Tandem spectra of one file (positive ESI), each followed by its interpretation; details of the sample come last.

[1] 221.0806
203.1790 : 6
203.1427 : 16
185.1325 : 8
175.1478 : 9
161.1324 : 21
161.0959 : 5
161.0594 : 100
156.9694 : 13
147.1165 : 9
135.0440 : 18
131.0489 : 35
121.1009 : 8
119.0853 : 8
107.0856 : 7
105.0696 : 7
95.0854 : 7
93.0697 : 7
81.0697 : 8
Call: The ion is C12H13O4+. Retention 804 s.
Candidates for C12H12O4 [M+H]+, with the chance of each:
  1-(1,3-benzodioxol-5-yl)prop-2-enyl acetate, C=CC(OC(C)=O)c1ccc2c(c1)OCO2, p=0.05
  [(E)-3-(1,3-benzodioxol-5-yl)prop-2-enyl] acetate, CC(=O)OCC=Cc1ccc2c(c1)OCO2, p=0.04
  [(E)-3-(1,3-benzodioxol-5-yl)prop-1-enyl] acetate, CC(=O)OC=CCc1ccc2c(c1)OCO2, p=0.03
  not listed, p=0.88
Peak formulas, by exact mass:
  m/z 81.0697 C6H9+
  m/z 93.0697 C7H9+
  m/z 105.0696 C8H9+
  m/z 107.0856 C8H11+
  m/z 119.0853 C9H11+
  m/z 121.1009 C9H13+ loss of C3O4
  m/z 131.0489 C9H7O+ loss of C3H6O3
  m/z 135.0440 C8H7O2+ loss of C4H6O2
  m/z 161.0594 C10H9O2+ loss of C2H4O2

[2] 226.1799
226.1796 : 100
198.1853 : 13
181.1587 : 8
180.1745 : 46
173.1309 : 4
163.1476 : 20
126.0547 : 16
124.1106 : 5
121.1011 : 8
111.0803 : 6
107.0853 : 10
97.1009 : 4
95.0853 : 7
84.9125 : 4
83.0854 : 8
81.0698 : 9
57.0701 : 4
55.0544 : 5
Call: The ion is C13H24NO2+. Retention 809 s.
Peak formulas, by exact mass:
  m/z 55.0544 C4H7+
  m/z 57.0701 C4H9+
  m/z 81.0698 C6H9+
  m/z 83.0854 C6H11+
  m/z 95.0853 C7H11+
  m/z 97.1009 C7H13+
  m/z 107.0853 C8H11+
  m/z 111.0803 C7H11O+
  m/z 121.1011 C9H13+
  m/z 126.0547 C6H8NO2+
  m/z 163.1476 C12H19+ loss of CH5NO2
  m/z 180.1745 C12H22N+ loss of CH2O2
  m/z 181.1587 C12H21O+ loss of CH3NO
  m/z 198.1853 C12H24NO+ loss of CO
  m/z 226.1796 C13H24NO2+ precursor

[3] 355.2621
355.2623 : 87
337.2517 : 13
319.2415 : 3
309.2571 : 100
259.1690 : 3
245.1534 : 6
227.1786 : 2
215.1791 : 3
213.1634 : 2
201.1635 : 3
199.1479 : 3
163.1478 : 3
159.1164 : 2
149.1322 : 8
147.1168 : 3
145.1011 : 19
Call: The ion is C24H35O2+. Retention 846 s.
Peak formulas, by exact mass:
  m/z 145.1011 C11H13+
  m/z 149.1322 C11H17+
  m/z 245.1534 C16H21O2+
  m/z 309.2571 C23H33+ loss of CH2O2
  m/z 337.2517 C24H33O+ loss of H2O
  m/z 355.2623 C24H35O2+ precursor

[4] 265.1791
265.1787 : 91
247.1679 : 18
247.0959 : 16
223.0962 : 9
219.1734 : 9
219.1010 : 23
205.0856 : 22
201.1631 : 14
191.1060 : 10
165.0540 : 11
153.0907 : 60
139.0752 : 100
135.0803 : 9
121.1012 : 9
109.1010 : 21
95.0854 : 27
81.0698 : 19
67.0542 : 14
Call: The ion is C16H25O3+. Retention 804 s.
Peak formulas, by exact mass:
  m/z 67.0542 C5H7+
  m/z 81.0698 C6H9+
  m/z 95.0854 C7H11+
  m/z 109.1010 C8H13+
  m/z 121.1012 C9H13+
  m/z 135.0803 C9H11O+
  m/z 139.0752 C8H11O2+
  m/z 153.0907 C9H13O2+
  m/z 165.0540 C9H9O3+
  m/z 191.1060 C12H15O2+ loss of C4H10O
  m/z 201.1631 C15H21+ loss of CH2O2 + H2O
  m/z 219.1734 C15H23O+ loss of CH2O2
  m/z 265.1787 C16H25O3+ precursor

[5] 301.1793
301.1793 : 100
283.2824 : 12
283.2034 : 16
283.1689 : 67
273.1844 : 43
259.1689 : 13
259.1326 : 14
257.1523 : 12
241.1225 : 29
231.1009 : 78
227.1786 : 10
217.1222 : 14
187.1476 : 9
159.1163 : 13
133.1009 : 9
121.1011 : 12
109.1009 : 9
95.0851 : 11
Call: The ion is C19H25O3+. Retention 816 s.
Peak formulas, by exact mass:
  m/z 95.0851 C7H11+
  m/z 109.1009 C8H13+
  m/z 121.1011 C9H13+
  m/z 133.1009 C10H13+
  m/z 159.1163 C12H15+
  m/z 187.1476 C14H19+
  m/z 217.1222 C14H17O2+ loss of C5H8O
  m/z 227.1786 C17H23+ loss of C2H2O3
  m/z 231.1009 C14H15O3+ loss of C5H10
  m/z 241.1225 C16H17O2+ loss of C3H8O
  m/z 257.1523 C17H21O2+ loss of C2H4O
  m/z 259.1326 C16H19O3+ loss of C3H6
  m/z 259.1689 C17H23O2+ loss of C2H2O
  m/z 273.1844 C18H25O2+ loss of CO
  m/z 283.1689 C19H23O2+ loss of H2O
  m/z 301.1793 C19H25O3+ precursor

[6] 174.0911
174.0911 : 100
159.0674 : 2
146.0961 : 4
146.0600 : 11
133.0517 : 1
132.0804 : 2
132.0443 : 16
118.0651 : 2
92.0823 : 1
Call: The ion is C11H12NO+. Retention 801 s.
Candidates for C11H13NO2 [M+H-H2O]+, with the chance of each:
  3-hydroxy-3-propyl-1H-indol-2-one, CCCC1(O)C(=O)Nc2ccccc21, p=0.08
  3-(2-hydroxypropyl)-1H-indol-5-ol, CC(O)Cc1c[nH]c2ccc(O)cc12, p=0.04
  not listed, p=0.88
Peak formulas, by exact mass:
  m/z 118.0651 C8H8N+ loss of C3H4O
  m/z 132.0443 C8H6NO+ loss of C3H6
  m/z 132.0804 C9H10N+ loss of C2H2O
  m/z 146.0600 C9H8NO+ loss of C2H4
  m/z 146.0961 C10H12N+ loss of CO
  m/z 159.0674 C10H9NO+•
  m/z 174.0911 C11H12NO+ precursor

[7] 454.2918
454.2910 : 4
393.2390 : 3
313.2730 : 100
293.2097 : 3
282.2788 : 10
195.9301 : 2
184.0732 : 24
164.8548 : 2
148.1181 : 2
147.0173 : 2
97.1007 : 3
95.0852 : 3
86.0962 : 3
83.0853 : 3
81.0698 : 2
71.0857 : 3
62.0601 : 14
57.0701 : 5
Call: The ion is C21H45NO7P+. Retention 818 s.
Peak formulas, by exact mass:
  m/z 57.0701 C4H9+
  m/z 62.0601 C2H8NO+
  m/z 184.0732 C5H15NO4P+
  m/z 282.2788 C18H36NO+
  m/z 313.2730 C19H37O3+
  m/z 454.2910 C21H45NO7P+ precursor

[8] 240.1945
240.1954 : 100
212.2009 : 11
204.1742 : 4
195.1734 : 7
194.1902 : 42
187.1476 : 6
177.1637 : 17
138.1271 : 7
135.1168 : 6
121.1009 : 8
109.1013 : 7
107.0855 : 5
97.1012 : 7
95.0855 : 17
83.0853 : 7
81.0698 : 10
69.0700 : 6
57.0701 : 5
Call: The ion is C14H26NO2+. Retention 807 s.
Candidates, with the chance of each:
  14-amino-14-oxotetradecanoic acid, NC(=O)CCCCCCCCCCCCC(=O)O as [M+H-H2O]+ (in silico), p=0.11
  azacyclopentadecane-2,15-dione, O=C1CCCCCCCCCCCCC(=O)N1 as [M+H]+, p=0.09
  13-cyanotridecanoic acid, N#CCCCCCCCCCCCCC(=O)O as [M+H]+, p=0.05
  not listed, p=0.75
Peak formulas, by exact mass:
  m/z 57.0701 C4H9+
  m/z 69.0700 C5H9+
  m/z 81.0698 C6H9+
  m/z 83.0853 C6H11+
  m/z 95.0855 C7H11+
  m/z 97.1012 C7H13+
  m/z 107.0855 C8H11+
  m/z 109.1013 C8H13+
  m/z 121.1009 C9H13+
  m/z 135.1168 C10H15+
  m/z 138.1271 C9H16N+
  m/z 177.1637 C13H21+ loss of CH5NO2
  m/z 187.1476 C14H19+ loss of 2 H2O + NH3
  m/z 194.1902 C13H24N+ loss of CH2O2
  m/z 195.1734 C13H23O+ loss of CH3NO
  m/z 204.1742 C14H22N+ loss of 2 H2O
  m/z 212.2009 C13H26NO+ loss of CO
  m/z 240.1954 C14H26NO2+ precursor

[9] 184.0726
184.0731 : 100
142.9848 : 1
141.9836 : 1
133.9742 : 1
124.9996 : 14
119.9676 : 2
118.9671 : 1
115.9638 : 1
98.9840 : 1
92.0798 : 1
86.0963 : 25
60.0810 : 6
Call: [M]+ of C5H15NO4P: Phosphocholine, C[N+](C)(C)CCOP(=O)([O-])O. Retention 843 s.
Candidates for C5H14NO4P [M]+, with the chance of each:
  Phosphocholine, C[N+](C)(C)CCOP(=O)([O-])O, p=0.95
  not listed, p=0.05
Peak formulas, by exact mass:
  m/z 60.0810 C3H10N+ protonated trimethylamine
  m/z 86.0963 C5H12N+ loss of H3PO4
  m/z 124.9996 C2H6O4P+ loss of C3H9N
  m/z 184.0731 C5H15NO4P+ precursor

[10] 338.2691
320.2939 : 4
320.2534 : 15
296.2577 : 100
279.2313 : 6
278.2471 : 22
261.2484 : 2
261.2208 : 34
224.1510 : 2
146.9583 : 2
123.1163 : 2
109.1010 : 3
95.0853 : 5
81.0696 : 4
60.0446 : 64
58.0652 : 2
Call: The ion is C20H36NO3+. Retention 821 s.
Candidates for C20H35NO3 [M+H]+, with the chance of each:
  2-acetamidooctadeca-9,12-dienoic acid, CCCCCC=CCC=CCCCCCCC(NC(C)=O)C(=O)O, p=0.25
  [(2S,3R,11E)-2-acetamidohexadeca-11,15-dien-3-yl] acetate, C=CCCC=CCCCCCCCC(OC(C)=O)C(C)NC(C)=O, p=0.12
  CC(=O)NCCCCCC=CCC=CCCCCCCCC(=O)O (in silico), p=0.03
  not listed, p=0.60
Peak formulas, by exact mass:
  m/z 60.0446 C2H6NO+
  m/z 95.0853 C7H11+
  m/z 261.2208 C18H29O+ loss of C2H7NO2
  m/z 278.2471 C18H32NO+ loss of C2H4O2
  m/z 279.2313 C18H31O2+ loss of C2H5NO
  m/z 296.2577 C18H34NO2+ loss of C2H2O

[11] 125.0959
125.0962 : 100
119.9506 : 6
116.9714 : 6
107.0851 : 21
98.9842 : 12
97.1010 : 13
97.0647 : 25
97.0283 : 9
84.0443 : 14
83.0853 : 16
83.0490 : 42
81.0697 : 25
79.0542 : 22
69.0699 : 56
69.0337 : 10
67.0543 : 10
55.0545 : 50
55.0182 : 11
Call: The ion is C8H13O+. Retention 800 s.
Peak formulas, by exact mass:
  m/z 55.0182 C3H3O+ loss of C5H10
  m/z 55.0545 C4H7+ loss of C4H6O
  m/z 67.0543 C5H7+ loss of C3H6O
  m/z 69.0337 C4H5O+ loss of C4H8
  m/z 69.0699 C5H9+ loss of C3H4O
  m/z 79.0542 C6H7+ loss of C2H6O
  m/z 81.0697 C6H9+ loss of C2H4O
  m/z 83.0490 C5H7O+ loss of C3H6
  m/z 83.0853 C6H11+ loss of C2H2O
  m/z 97.0647 C6H9O+ loss of C2H4
  m/z 97.1010 C7H13+ loss of CO
  m/z 107.0851 C8H11+ loss of H2O
  m/z 125.0962 C8H13O+ precursor

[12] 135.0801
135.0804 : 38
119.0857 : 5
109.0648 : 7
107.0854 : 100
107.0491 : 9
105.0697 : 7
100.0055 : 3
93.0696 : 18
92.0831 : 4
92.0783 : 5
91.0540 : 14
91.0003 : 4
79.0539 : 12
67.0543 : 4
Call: C9H11O+; most likely C9H10O as [M+H]+. No structure assigned. Retention 835 s.
Candidates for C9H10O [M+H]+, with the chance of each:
  3,4-Dimethylbenzaldehyde, Cc1ccc(C=O)cc1C, p=0.15
  2,4-Dimethylbenzaldehyde, Cc1ccc(C=O)c(C)c1, p=0.07
  3,5-Dimethylbenzaldehyde, Cc1cc(C)cc(C=O)c1, p=0.04
  not listed, p=0.74
Peak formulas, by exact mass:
  m/z 79.0539 C6H7+ loss of C3H4O
  m/z 91.0540 C7H7+ loss of C2H4O
  m/z 93.0696 C7H9+ loss of C2H2O
  m/z 105.0697 C8H9+ loss of CH2O
  m/z 107.0491 C7H7O+ loss of C2H4
  m/z 107.0854 C8H11+ loss of CO
  m/z 109.0648 C7H9O+ loss of C2H2
  m/z 135.0804 C9H11O+ precursor

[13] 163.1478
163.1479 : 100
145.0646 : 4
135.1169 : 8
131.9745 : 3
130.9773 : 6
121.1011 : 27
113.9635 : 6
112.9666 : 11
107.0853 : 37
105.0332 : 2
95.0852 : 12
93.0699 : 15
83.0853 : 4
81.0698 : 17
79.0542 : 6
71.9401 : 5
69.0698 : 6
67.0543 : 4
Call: The ion is C12H19+. Retention 837 s.
Peak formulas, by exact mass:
  m/z 67.0543 C5H7+ loss of C7H12
  m/z 69.0698 C5H9+ loss of C7H10
  m/z 79.0542 C6H7+ loss of C6H12
  m/z 81.0698 C6H9+ loss of C6H10
  m/z 83.0853 C6H11+ loss of C6H8
  m/z 93.0699 C7H9+ loss of C5H10
  m/z 95.0852 C7H11+ loss of C5H8
  m/z 107.0853 C8H11+ loss of C4H8
  m/z 121.1011 C9H13+ loss of C3H6
  m/z 135.1169 C10H15+ loss of C2H4
  m/z 163.1479 C12H19+ precursor

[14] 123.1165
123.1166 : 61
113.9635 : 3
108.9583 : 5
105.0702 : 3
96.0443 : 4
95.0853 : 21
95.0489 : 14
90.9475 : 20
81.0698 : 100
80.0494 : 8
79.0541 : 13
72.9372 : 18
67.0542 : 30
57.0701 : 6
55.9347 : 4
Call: The ion is C9H15+. Retention 823 s.
Peak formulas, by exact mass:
  m/z 57.0701 C4H9+ loss of C5H6
  m/z 67.0542 C5H7+ loss of C4H8
  m/z 79.0541 C6H7+ loss of C3H8
  m/z 81.0698 C6H9+ loss of C3H6
  m/z 95.0853 C7H11+ loss of C2H4
  m/z 123.1166 C9H15+ precursor

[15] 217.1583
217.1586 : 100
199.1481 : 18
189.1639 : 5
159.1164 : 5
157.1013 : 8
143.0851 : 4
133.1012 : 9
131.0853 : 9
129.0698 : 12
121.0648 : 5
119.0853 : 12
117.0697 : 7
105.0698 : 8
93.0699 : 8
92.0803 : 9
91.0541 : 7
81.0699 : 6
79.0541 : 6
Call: The ion is C15H21O+. Retention 833 s.
Peak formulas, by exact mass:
  m/z 79.0541 C6H7+
  m/z 81.0699 C6H9+
  m/z 91.0541 C7H7+
  m/z 93.0699 C7H9+
  m/z 105.0698 C8H9+
  m/z 117.0697 C9H9+
  m/z 119.0853 C9H11+ loss of C6H10O
  m/z 121.0648 C8H9O+ loss of C7H12
  m/z 129.0698 C10H9+ loss of C5H12O
  m/z 131.0853 C10H11+ loss of C5H10O
  m/z 133.1012 C10H13+ loss of C5H8O
  m/z 143.0851 C11H11+ loss of C4H10O
  m/z 157.1013 C12H13+ loss of C3H8O
  m/z 159.1164 C12H15+ loss of C3H6O
  m/z 189.1639 C14H21+ loss of CO
  m/z 199.1481 C15H19+ loss of H2O
  m/z 217.1586 C15H21O+ precursor

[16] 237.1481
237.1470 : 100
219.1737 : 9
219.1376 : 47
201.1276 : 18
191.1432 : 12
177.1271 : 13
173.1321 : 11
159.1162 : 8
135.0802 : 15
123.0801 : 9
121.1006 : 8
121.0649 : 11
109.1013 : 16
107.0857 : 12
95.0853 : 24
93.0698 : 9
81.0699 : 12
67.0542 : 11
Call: The ion is C14H21O3+. Retention 810 s.
Peak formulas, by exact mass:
  m/z 67.0542 C5H7+
  m/z 81.0699 C6H9+
  m/z 93.0698 C7H9+
  m/z 95.0853 C7H11+
  m/z 107.0857 C8H11+
  m/z 109.1013 C8H13+
  m/z 121.0649 C8H9O+
  m/z 121.1006 C9H13+
  m/z 123.0801 C8H11O+
  m/z 135.0802 C9H11O+
  m/z 159.1162 C12H15+ loss of C2H6O3
  m/z 173.1321 C13H17+ loss of CH2O2 + H2O
  m/z 177.1271 C12H17O+ loss of C2H4O2
  m/z 191.1432 C13H19O+ loss of CH2O2
  m/z 201.1276 C14H17O+ loss of 2 H2O
  m/z 219.1376 C14H19O2+ loss of H2O
  m/z 237.1470 C14H21O3+ precursor

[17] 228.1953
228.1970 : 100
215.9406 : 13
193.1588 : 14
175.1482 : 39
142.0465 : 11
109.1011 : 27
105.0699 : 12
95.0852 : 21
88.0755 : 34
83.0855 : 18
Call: The ion is C13H26NO2+. Retention 838 s.
Peak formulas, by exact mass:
  m/z 83.0855 C6H11+
  m/z 95.0852 C7H11+
  m/z 105.0699 C8H9+
  m/z 109.1011 C8H13+
  m/z 175.1482 C13H19+ loss of 2 H2O + NH3
  m/z 193.1588 C13H21O+ loss of H2O + NH3
  m/z 228.1970 C13H26NO2+ precursor

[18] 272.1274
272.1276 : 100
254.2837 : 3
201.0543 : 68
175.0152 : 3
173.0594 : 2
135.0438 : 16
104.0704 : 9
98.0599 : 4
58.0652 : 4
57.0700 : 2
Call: [M+H]+ of C16H17NO3: Piperyline, O=C(C=CC=Cc1ccc2c(c1)OCO2)N1CCCC1. Class: Benzodioxoles. Retention 820 s.
Candidates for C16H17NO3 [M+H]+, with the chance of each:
  Piperyline, O=C(C=CC=Cc1ccc2c(c1)OCO2)N1CCCC1, p=0.91
  not listed, p=0.09
Peak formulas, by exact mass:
  m/z 58.0652 C3H8N+
  m/z 98.0599 C5H8NO+
  m/z 104.0704 C4H10NO2+
  m/z 135.0438 C8H7O2+
  m/z 201.0543 C12H9O3+ loss of C4H9N
  m/z 272.1276 C16H18NO3+ precursor

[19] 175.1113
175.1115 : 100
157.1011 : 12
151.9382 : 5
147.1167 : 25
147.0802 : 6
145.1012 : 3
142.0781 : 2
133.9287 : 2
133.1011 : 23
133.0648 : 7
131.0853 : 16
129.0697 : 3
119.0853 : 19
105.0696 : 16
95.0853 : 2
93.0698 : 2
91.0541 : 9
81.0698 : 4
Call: The ion is C12H15O+. Retention 824 s.
Peak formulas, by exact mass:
  m/z 81.0698 C6H9+ loss of C6H6O
  m/z 91.0541 C7H7+ loss of C5H8O
  m/z 93.0698 C7H9+ loss of C5H6O
  m/z 95.0853 C7H11+ loss of C5H4O
  m/z 105.0696 C8H9+ loss of C4H6O
  m/z 119.0853 C9H11+ loss of C3H4O
  m/z 129.0697 C10H9+ loss of C2H6O
  m/z 131.0853 C10H11+ loss of C2H4O
  m/z 133.0648 C9H9O+ loss of C3H6
  m/z 133.1011 C10H13+ loss of C2H2O
  m/z 145.1012 C11H13+ loss of CH2O
  m/z 147.0802 C10H11O+ loss of C2H4
  m/z 147.1167 C11H15+ loss of CO
  m/z 157.1011 C12H13+ loss of H2O
  m/z 175.1115 C12H15O+ precursor

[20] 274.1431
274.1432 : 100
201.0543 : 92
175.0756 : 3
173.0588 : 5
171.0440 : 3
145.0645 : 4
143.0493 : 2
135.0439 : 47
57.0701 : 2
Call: [M+H]+ of Piperlonguminine (C16H19NO3); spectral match. CC(C)CNC(=O)C=CC=Cc1ccc2c(c1)OCO2 No standard was run, so an isomer is possible. Retention 829 s.
Peak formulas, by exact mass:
  m/z 57.0701 C4H9+
  m/z 135.0439 C8H7O2+
  m/z 143.0493 C10H7O+
  m/z 145.0645 C10H9O+
  m/z 171.0440 C11H7O2+
  m/z 173.0588 C11H9O2+
  m/z 175.0756 C11H11O2+ loss of C5H9NO
  m/z 201.0543 C12H9O3+ loss of C4H11N
  m/z 274.1432 C16H20NO3+ precursor

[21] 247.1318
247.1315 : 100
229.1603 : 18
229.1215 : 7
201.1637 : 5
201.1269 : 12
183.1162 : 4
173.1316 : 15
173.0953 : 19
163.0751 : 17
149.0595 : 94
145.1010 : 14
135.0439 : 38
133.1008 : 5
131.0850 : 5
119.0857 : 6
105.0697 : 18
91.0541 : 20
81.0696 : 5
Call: The ion is C15H19O3+. Retention 811 s.
Peak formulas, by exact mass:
  m/z 81.0696 C6H9+
  m/z 91.0541 C7H7+
  m/z 105.0697 C8H9+
  m/z 119.0857 C9H11+
  m/z 131.0850 C10H11+
  m/z 133.1008 C10H13+
  m/z 135.0439 C8H7O2+
  m/z 145.1010 C11H13+
  m/z 149.0595 C9H9O2+ loss of C6H10O
  m/z 163.0751 C10H11O2+ loss of C5H8O
  m/z 173.0953 C12H13O+ loss of C3H6O2
  m/z 173.1316 C13H17+ loss of C2H2O3
  m/z 183.1162 C14H15+ loss of CH2O2 + H2O
  m/z 201.1269 C14H17O+ loss of CH2O2
  m/z 229.1215 C15H17O2+ loss of H2O
  m/z 247.1315 C15H19O3+ precursor

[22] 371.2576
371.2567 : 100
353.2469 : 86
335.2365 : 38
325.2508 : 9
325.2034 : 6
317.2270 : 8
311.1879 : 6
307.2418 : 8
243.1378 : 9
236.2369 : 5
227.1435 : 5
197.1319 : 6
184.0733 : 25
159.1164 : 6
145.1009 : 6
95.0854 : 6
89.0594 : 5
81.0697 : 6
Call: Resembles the [M+H-H2O]+ spectrum of Deoxycholic acid (CC(CCC(=O)O)C1CCC2C3CCC4CC(O)CCC4(C)C3CC(O)C12C, m/z 375.2894); the precursor differs by -H4. That gives C24H35O3+. The scaffold is a hypothesis. Retention 812 s.
Peak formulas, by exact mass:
  m/z 81.0697 C6H9+
  m/z 95.0854 C7H11+
  m/z 145.1009 C11H13+
  m/z 159.1164 C12H15+
  m/z 197.1319 C15H17+
  m/z 243.1378 C16H19O2+
  m/z 307.2418 C23H31+ loss of CH2O2 + H2O
  m/z 317.2270 C24H29+ loss of 3 H2O
  m/z 335.2365 C24H31O+ loss of 2 H2O
  m/z 353.2469 C24H33O2+ loss of H2O
  m/z 371.2567 C24H35O3+ precursor

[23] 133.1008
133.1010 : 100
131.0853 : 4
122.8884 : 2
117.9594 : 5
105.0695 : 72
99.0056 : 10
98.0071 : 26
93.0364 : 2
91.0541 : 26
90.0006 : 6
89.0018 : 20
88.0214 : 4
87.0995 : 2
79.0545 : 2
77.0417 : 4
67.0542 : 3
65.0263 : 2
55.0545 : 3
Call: The ion is C10H13+. Retention 822 s.
Peak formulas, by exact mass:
  m/z 55.0545 C4H7+ loss of C6H6
  m/z 91.0541 C7H7+ loss of C3H6
  m/z 105.0695 C8H9+ loss of C2H4
  m/z 133.1010 C10H13+ precursor

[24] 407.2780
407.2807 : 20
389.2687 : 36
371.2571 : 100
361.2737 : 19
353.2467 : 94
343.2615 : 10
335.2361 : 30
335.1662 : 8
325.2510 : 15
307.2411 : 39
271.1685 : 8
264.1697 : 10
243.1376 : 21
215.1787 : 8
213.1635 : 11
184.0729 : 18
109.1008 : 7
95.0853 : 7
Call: Formula C24H38O5, ion [M+H]+. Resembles 3-alpha-7-beta-12-keto (CC(CCC(=O)O)C1CCC2C3C(O)CC4CC(O)CCC4(C)C3CC(=O)C12C) but not peak for peak; possibly an isomer. Retention 812 s.
Peak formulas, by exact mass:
  m/z 95.0853 C7H11+
  m/z 109.1008 C8H13+
  m/z 213.1635 C16H21+
  m/z 307.2411 C23H31+
  m/z 325.2510 C23H33O+ loss of CH6O4
  m/z 335.2361 C24H31O+ loss of H8O4
  m/z 343.2615 C23H35O2+ loss of CH2O2 + H2O
  m/z 353.2467 C24H33O2+ loss of 3 H2O
  m/z 371.2571 C24H35O3+ loss of 2 H2O
  m/z 389.2687 C24H37O4+ loss of H2O
  m/z 407.2807 C24H39O5+ precursor

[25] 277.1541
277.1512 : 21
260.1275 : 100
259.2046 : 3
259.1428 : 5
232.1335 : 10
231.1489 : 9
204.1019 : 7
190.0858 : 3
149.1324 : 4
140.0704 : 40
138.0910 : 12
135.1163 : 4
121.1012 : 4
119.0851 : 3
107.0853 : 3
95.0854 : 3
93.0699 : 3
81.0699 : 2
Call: The ion is C15H21N2O3+. Retention 803 s.
Peak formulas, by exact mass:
  m/z 121.1012 C9H13+
  m/z 138.0910 C8H12NO+
  m/z 140.0704 C7H10NO2+
  m/z 204.1019 C12H14NO2+ loss of C3H7NO
  m/z 231.1489 C14H19N2O+ loss of CH2O2
  m/z 232.1335 C14H18NO2+ loss of CH3NO
  m/z 259.1428 C15H19N2O2+ loss of H2O
  m/z 260.1275 C15H18NO3+ loss of NH3
  m/z 277.1512 C15H21N2O3+ precursor

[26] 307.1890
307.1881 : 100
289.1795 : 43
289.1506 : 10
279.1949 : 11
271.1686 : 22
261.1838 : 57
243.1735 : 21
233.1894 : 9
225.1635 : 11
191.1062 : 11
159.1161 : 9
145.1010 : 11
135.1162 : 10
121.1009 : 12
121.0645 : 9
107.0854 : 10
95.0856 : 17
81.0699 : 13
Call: The ion is C18H27O4+. Retention 804 s.
Peak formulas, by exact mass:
  m/z 81.0699 C6H9+
  m/z 95.0856 C7H11+
  m/z 107.0854 C8H11+
  m/z 121.0645 C8H9O+
  m/z 121.1009 C9H13+
  m/z 135.1162 C10H15+
  m/z 145.1010 C11H13+
  m/z 159.1161 C12H15+
  m/z 191.1062 C12H15O2+
  m/z 225.1635 C17H21+ loss of CH6O4
  m/z 233.1894 C16H25O+ loss of C2H2O3
  m/z 243.1735 C17H23O+ loss of CH2O2 + H2O
  m/z 261.1838 C17H25O2+ loss of CH2O2
  m/z 271.1686 C18H23O2+ loss of 2 H2O
  m/z 279.1949 C17H27O3+ loss of CO
  m/z 289.1795 C18H25O3+ loss of H2O
  m/z 307.1881 C18H27O4+ precursor

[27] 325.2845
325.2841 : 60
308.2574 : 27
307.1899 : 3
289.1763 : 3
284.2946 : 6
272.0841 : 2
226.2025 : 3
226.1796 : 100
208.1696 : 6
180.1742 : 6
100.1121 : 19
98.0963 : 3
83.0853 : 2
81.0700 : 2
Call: The ion is C19H37N2O2+. Retention 829 s.
Peak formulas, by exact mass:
  m/z 100.1121 C6H14N+
  m/z 180.1742 C12H22N+
  m/z 208.1696 C13H22NO+
  m/z 226.1796 C13H24NO2+ loss of C6H13N
  m/z 308.2574 C19H34NO2+ loss of NH3
  m/z 325.2841 C19H37N2O2+ precursor

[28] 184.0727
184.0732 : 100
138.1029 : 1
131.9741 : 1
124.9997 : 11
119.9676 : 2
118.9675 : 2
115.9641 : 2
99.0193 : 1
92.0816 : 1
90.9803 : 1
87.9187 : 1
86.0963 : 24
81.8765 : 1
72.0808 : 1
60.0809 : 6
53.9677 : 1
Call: [M]+ of C5H15NO4P: Phosphocholine, C[N+](C)(C)CCOP(=O)([O-])O. Retention 808 s.
Candidates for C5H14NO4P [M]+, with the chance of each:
  Phosphocholine, C[N+](C)(C)CCOP(=O)([O-])O, p=0.93
  not listed, p=0.07
Peak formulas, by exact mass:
  m/z 60.0809 C3H10N+ protonated trimethylamine
  m/z 72.0808 C4H10N+
  m/z 86.0963 C5H12N+ loss of H3PO4
  m/z 124.9997 C2H6O4P+ loss of C3H9N
  m/z 184.0732 C5H15NO4P+ precursor

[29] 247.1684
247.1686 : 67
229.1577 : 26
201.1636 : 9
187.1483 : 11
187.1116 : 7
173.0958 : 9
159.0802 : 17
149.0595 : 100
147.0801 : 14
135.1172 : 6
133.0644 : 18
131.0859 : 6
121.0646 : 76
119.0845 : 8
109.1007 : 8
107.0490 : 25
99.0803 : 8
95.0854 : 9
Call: The ion is C16H23O2+. Retention 828 s.
Peak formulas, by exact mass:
  m/z 95.0854 C7H11+
  m/z 99.0803 C6H11O+
  m/z 107.0490 C7H7O+
  m/z 109.1007 C8H13+
  m/z 119.0845 C9H11+
  m/z 121.0646 C8H9O+
  m/z 131.0859 C10H11+
  m/z 133.0644 C9H9O+
  m/z 135.1172 C10H15+
  m/z 147.0801 C10H11O+
  m/z 149.0595 C9H9O2+ loss of C7H14
  m/z 159.0802 C11H11O+ loss of C5H12O
  m/z 173.0958 C12H13O+ loss of C4H10O
  m/z 187.1116 C13H15O+ loss of C3H8O
  m/z 187.1483 C14H19+ loss of C2H4O2
  m/z 201.1636 C15H21+ loss of CH2O2
  m/z 229.1577 C16H21O+ loss of H2O
  m/z 247.1686 C16H23O2+ precursor

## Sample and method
Organism or sample type: Homo sapiens
Material: stool
Extract: lyophilized
Method: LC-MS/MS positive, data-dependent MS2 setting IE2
Treatment: vegan diet
Dataset: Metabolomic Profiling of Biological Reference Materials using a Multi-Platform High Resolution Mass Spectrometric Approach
Keywords: Metabolomics, Biofluid
